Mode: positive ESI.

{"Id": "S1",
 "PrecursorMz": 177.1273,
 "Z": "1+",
 "ms2": [[67.0547, 9, "C5H7+"], [79.0545, 9, "C6H7+ (C6H10O lost)"], [81.0701, 14, "C6H9+ (C6H8O lost)"], [91.0543, 8, "C7H7+ (C5H10O lost)"], [93.0700, 29, "C7H9+ (C5H8O lost)"], [107.0856, 7, "C8H11+ (C4H6O lost)"], [117.0701, 10, "C9H9+ (C3H8O lost)"], [121.1013, 4, "C9H13+ (C3H4O lost)"], [131.0856, 11, "C10H11+ (C2H6O lost)"], [133.1013, 18, "C10H13+ (C2H4O lost)"], [135.1168, 6, "C10H15+ (C2H2O lost)"], [149.1326, 16, "C11H17+ (CO lost)"], [159.1171, 36, "C12H15+ (H2O lost)"], [177.1276, 100, "C12H17O+ (precursor)"]]}
Composition C12H17O+; not identified further. tR 8.0 min.

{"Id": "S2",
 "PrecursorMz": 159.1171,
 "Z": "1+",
 "ms2": [[67.0546, 2, "C5H7+ (C7H8 lost)"], [76.9332, 2], [79.0544, 2, "C6H7+ (C6H8 lost)"], [81.0702, 3, "C6H9+ (C6H6 lost)"], [91.0544, 5, "C7H7+ (C5H8 lost)"], [93.0699, 1], [105.0700, 6, "C8H9+ (C4H6 lost)"], [117.0700, 24, "C9H9+ (C3H6 lost)"], [117.9596, 10], [131.0857, 28, "C10H11+ (C2H4 lost)"], [135.9703, 1], [144.0935, 1], [157.1018, 1], [159.1171, 100, "C12H15+ (precursor)"]]}
Composition C12H15+; not identified further. Possibly an in-source product of S1. tR 8.0 min.

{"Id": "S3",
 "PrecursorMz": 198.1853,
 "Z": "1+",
 "ms2": [[55.0548, 40, "C4H7+"], [57.0704, 28, "C4H9+"], [69.0703, 38, "C5H9+"], [81.0701, 38, "C6H9+"], [83.0858, 91, "C6H11+"], [97.1013, 61, "C7H13+"], [100.0758, 25, "C5H10NO+ (C7H14 lost)"], [107.0856, 38, "C8H11+ (C4H13NO lost)"], [111.0805, 24, "C7H11O+ (C5H13N lost)"], [114.0914, 26, "C6H12NO+ (C6H12 lost)"], [121.1013, 28, "C9H13+ (C3H11NO lost)"], [163.1483, 100, "C12H19+ (H2O + NH3 lost)"], [181.1588, 55, "C12H21O+ (NH3 lost)"], [198.1854, 90, "C12H24NO+ (precursor)"]]}
Composition C12H24NO+; not identified further. tR 8.0 min.

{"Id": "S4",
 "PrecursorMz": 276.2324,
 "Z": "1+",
 "ms2": [[93.0700, 24, "C7H9+"], [105.0700, 25, "C8H9+"], [119.0856, 39, "C9H11+"], [121.1013, 25, "C9H13+"], [133.1013, 33, "C10H13+"], [135.1169, 20, "C10H15+"], [147.1169, 28, "C11H15+"], [161.1326, 59, "C12H17+"], [171.1170, 22], [175.1482, 68, "C13H19+"], [217.1953, 57, "C16H25+ (C2H5NO lost)"], [241.1953, 58, "C18H25+ (H2O + NH3 lost)"], [259.2059, 100, "C18H27O+ (NH3 lost)"], [276.2325, 53, "C18H30NO+ (precursor)"]]}
Composition C18H30NO+; not identified further. tR 8.0 min.

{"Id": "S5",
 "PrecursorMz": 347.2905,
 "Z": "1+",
 "ms2": [[67.0547, 10, "C5H7+"], [81.0701, 9, "C6H9+"], [93.0699, 9, "C7H9+"], [107.0855, 9, "C8H11+"], [109.1014, 23, "C8H13+"], [149.1325, 15, "C11H17+"], [155.1067, 27, "C9H15O2+"], [170.1176, 21, "C9H16NO2+"], [172.1334, 100, "C9H18NO2+"], [173.1175, 34, "C9H17O3+"], [195.1380, 15], [212.1647, 31], [277.2167, 20], [294.2423, 16, "C18H32NO2+ (2 H2O + NH3 lost)"]]}
Best ion formula, uncertain: C18H39N2O4+. tR 8.0 min.

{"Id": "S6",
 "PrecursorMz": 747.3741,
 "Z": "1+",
 "ms2": [[70.0655, 100, "C4H8N+"], [86.0966, 26, "C5H12N+"], [116.0707, 12, "C5H10NO2+"], [136.0759, 9, "C8H10NO+"], [233.1288, 75, "C13H17N2O2+"], [261.1236, 26, "C14H17N2O3+"], [279.1348, 3], [376.1870, 11, "C19H26N3O5+"], [469.2439, 3]]}
Composition C39H51N6O9+; not identified further. Class: Polypeptides. tR 8.0 min.

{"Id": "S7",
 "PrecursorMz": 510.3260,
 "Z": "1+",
 "ms2": [[67.0547, 18, "C5H7+"], [81.0700, 26, "C6H9+"], [85.0286, 13, "C4H5O2+"], [93.0701, 17, "C7H9+"], [95.0857, 13, "C7H11+"], [133.1013, 13, "C10H13+"], [135.1170, 15, "C10H15+"], [149.1328, 40, "C11H17+"], [159.1171, 17, "C12H15+"], [173.1173, 13, "C9H17O3+"], [195.1382, 100, "C12H19O2+"], [213.1489, 56, "C12H21O3+"], [277.2163, 56, "C18H29O2+"], [295.2271, 41]]}
Ion C24H48NO10+, likely [M+NH4]+ of C24H44O10; structure open. Class: Fatty Acyls. tR 8.0 min.

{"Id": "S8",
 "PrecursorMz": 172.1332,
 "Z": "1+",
 "ms2": [[59.0496, 3], [67.0546, 51, "C5H7+"], [71.0495, 3], [81.0701, 4, "C6H9+ (C3H9NO2 lost)"], [83.0857, 4, "C6H11+ (C3H7NO2 lost)"], [91.0543, 3], [93.0700, 3], [95.0856, 7, "C7H11+ (C2H7NO2 lost)"], [109.1013, 100, "C8H13+ (CH5NO2 lost)"], [111.0805, 4, "C7H11O+ (C2H7NO lost)"], [119.0856, 9, "C9H11+ (2 H2O + NH3 lost)"], [137.0962, 7, "C9H13O+ (H2O + NH3 lost)"], [155.1068, 22, "C9H15O2+ (NH3 lost)"], [172.1333, 3, "C9H18NO2+ (precursor)"]]}
Composition C9H18NO2+; not identified further. tR 8.0 min.

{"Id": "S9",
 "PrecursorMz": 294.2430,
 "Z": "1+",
 "ms2": [[67.0546, 31, "C5H7+"], [71.0859, 46, "C5H11+"], [81.0701, 37, "C6H9+"], [85.1014, 39, "C6H13+"], [93.0700, 31, "C7H9+"], [95.0856, 32, "C7H11+"], [99.0805, 37, "C6H11O+"], [107.0856, 37, "C8H11+"], [113.0961, 34, "C7H13O+"], [161.1326, 33, "C12H17+"], [165.1275, 38, "C11H17O+"], [170.1177, 49, "C9H16NO2+"], [259.2058, 33, "C18H27O+ (H2O + NH3 lost)"], [277.2165, 100, "C18H29O2+ (NH3 lost)"]]}
Composition C18H32NO2+; not identified further. tR 8.0 min.

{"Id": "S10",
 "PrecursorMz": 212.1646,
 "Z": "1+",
 "ms2": [[67.0546, 63, "C5H7+"], [79.0545, 23, "C6H7+"], [81.0701, 97, "C6H9+"], [83.0857, 25, "C6H11+"], [93.0700, 75, "C7H9+"], [95.0856, 27, "C7H11+"], [107.0856, 37, "C8H11+"], [121.1012, 26, "C9H13+ (C3H9NO2 lost)"], [133.1012, 30, "C10H13+ (C2H9NO2 lost)"], [135.1168, 40, "C10H15+ (C2H7NO2 lost)"], [149.1326, 100, "C11H17+ (CH5NO2 lost)"], [159.1170, 53, "C12H15+ (2 H2O + NH3 lost)"], [177.1275, 30, "C12H17O+ (H2O + NH3 lost)"], [195.1381, 42, "C12H19O2+ (NH3 lost)"]]}
Composition C12H22NO2+; not identified further. tR 8.0 min.

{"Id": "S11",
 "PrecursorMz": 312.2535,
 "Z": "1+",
 "ms2": [[67.0546, 43, "C5H7+"], [81.0701, 57, "C6H9+"], [85.1013, 66, "C6H13+"], [93.0700, 41, "C7H9+"], [95.0856, 38, "C7H11+"], [113.0962, 60, "C7H13O+"], [147.1169, 48, "C11H15+"], [149.1326, 52, "C11H17+"], [165.1275, 71, "C11H17O+"], [182.1541, 52, "C11H20NO+"], [195.1381, 38, "C12H19O2+"], [212.1647, 43, "C12H22NO2+"], [277.2165, 100, "C18H29O2+ (H2O + NH3 lost)"], [294.2430, 41, "C18H32NO2+ (H2O lost)"]]}
Composition C18H34NO3+; not identified further. tR 8.0 min.

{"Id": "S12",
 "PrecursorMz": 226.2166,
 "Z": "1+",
 "ms2": [[57.0705, 19, "C4H9+"], [69.0703, 64, "C5H9+"], [81.0701, 21, "C6H9+"], [83.0857, 35, "C6H11+"], [95.0856, 28, "C7H11+"], [97.1013, 35, "C7H13+"], [100.0757, 21, "C5H10NO+"], [109.1013, 24, "C8H13+"], [114.0916, 20, "C6H12NO+"], [121.1014, 26, "C9H13+"], [135.1169, 32], [191.1796, 63, "C14H23+ (H2O + NH3 lost)"], [209.1902, 38, "C14H25O+ (NH3 lost)"], [226.2169, 100, "C14H28NO+ (precursor)"]]}
Level 3: related to FA 18:1 amide, with -C4H8 (-56.0626 Da). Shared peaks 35, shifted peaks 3. Formula C14H27NO, [M+H]+. Most simply C4H8 fewer (shorter chain), position undetermined. tR 8.0 min.

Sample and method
Organism or sample type: Bacteroides thetaiotaomicron
Mass spectrometer: Q Exactive
Study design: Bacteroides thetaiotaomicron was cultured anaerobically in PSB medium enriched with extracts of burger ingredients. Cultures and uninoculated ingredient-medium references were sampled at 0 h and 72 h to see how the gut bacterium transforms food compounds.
Extract: C18 SPE, methanol-water (1:1)
Medium: PSB
Strain: VPI-5482
Method: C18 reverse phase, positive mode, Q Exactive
Time: 0 h
Treatment: Buns extract
Title: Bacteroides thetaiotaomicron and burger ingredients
